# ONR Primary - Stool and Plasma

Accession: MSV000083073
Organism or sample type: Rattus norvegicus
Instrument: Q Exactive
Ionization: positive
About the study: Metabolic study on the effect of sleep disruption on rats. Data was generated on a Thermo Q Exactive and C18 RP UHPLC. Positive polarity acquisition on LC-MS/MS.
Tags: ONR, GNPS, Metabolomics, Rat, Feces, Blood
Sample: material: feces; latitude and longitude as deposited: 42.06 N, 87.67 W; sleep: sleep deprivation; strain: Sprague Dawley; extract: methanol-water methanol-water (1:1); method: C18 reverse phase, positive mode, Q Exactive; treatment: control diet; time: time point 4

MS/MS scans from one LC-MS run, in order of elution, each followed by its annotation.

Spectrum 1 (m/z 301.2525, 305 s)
strong (over 15%): [81.0706 [C6H9+]	93.0704 [C7H9+]	95.0862 [C7H11+]	105.0704 [C8H9+]	107.0858 [C8H11+]	109.1016 [C8H13+]	119.0860 [C9H11+]	121.1016 [C9H13+]	133.1012 [C10H13+]	135.1173 [C10H15+]	145.1013 [C11H13+]	147.1170 [C11H15+]	149.1324 [C11H17+]	159.1169 [C12H15+]	161.1324 [C12H17+]	173.1333 [C13H17+]	187.1485 [C14H19+]	189.1640 [C14H21+]	201.1638 [C15H21+]	241.1948 [C18H25+ loss of C3H8O]	265.1939	283.2427 [C21H31+ loss of H2O]	297.1369	301.2532 [C21H33O+ precursor]]
weak (up to 15%): [180.1013	185.1334 [C14H17+]	199.1481 [C15H19+]	255.2121 [C19H27+ loss of C2H6O]]
Call: The ion is C21H33O+. Class: Steroids and steroid derivatives.

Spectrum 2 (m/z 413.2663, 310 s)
strong (over 15%): [413.2664 [C24H38NaO4+ precursor]]
weak (up to 15%): [81.0705 [C6H9+]	93.0705 [C7H9+]	95.0862 [C7H11+]	101.0599 [C5H9O2+]	105.0705 [C8H9+]	107.0861 [C8H11+]	109.1018 [C8H13+]	119.0858 [C9H11+]	121.1015 [C9H13+]	131.0859 [C10H11+]	133.1015 [C10H13+]	135.1172 [C10H15+]	145.1012 [C11H13+]	147.1170 [C11H15+]	149.1329 [C11H17+]	157.1015 [C12H13+]	159.1170 [C12H15+]	161.1320 [C12H17+]	173.1328 [C13H17+]	187.1479 [C14H19+]	199.1485 [C15H19+]	211.1490 [C16H19+]	213.1637 [C16H21+]	227.1796 [C17H23+]	255.2119 [C19H27+]	395.2956	411.2426]
Call: The ion is C24H38NaO4+. Class: Steroids and steroid derivatives.

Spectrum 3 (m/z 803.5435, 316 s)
strong (over 15%): [180.1022	413.2661 [C24H38NaO4+]]
weak (up to 15%): [51.9104	54.9774	98.0951	174.1286	307.8984	349.2939	414.2732	626.9359	657.3512]
Call: The ion is C48H76NaO8+.

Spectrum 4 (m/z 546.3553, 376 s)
strong (over 15%): [86.0971 [C5H12N+]	104.1074 [C5H14NO+]	184.0734 [C5H15NO4P+]]
weak (up to 15%): [60.0816 [C3H10N+]	105.1111	125.0000	152.8934	185.0767	343.2621	426.8355	528.3455 [C28H51NO6P+ loss of H2O]	546.3546 [C28H53NO7P+ precursor]]
Call: [M+H]+ of LPC 20:3, C28H52NO7P (rule-based lipid annotation). Double-bond position and branching are not determined.

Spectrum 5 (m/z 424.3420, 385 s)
strong (over 15%): [85.0289 [C4H5O2+]	424.3422 [C25H46NO4+ precursor]]
weak (up to 15%): [55.0551 [C4H7+]	60.0816 [C3H10N+]	67.0550	69.0706 [C5H9+]	70.0298	81.0706 [C6H9+]	83.0861 [C6H11+]	93.0703	95.0863 [C7H11+]	97.1021	102.8762	105.0699	107.0862	109.1017 [C8H13+]	119.0862	121.1017	123.1168	135.1173	137.1333	144.1024	165.0909 [C10H13O2+]	212.7933]
Call: The ion is C25H46NO4+. Class: Fatty Acyls.

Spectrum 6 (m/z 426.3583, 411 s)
strong (over 15%): [85.0290 [C4H5O2+]	426.3560 [C25H48NO4+ precursor]]
weak (up to 15%): [60.0816 [C3H10N+]	67.0548 [C5H7+]	95.0861 [C7H11+]	135.9065	324.3253	340.6834]
Call: The ion is C25H48NO4+. Class: Fatty Acyls.

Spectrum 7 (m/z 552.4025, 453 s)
strong (over 15%): [86.0970 [C5H12N+]	104.1075 [C5H14NO+]	184.0733 [C5H15NO4P+]]
weak (up to 15%): [60.0780	64.0151	125.0001 [C2H6O4P+]	327.8660	509.4280]
Call: [M+H]+ of LPC 20:0, C28H58NO7P (rule-based lipid annotation). The spectrum gives chain length, not branching or attachment site.
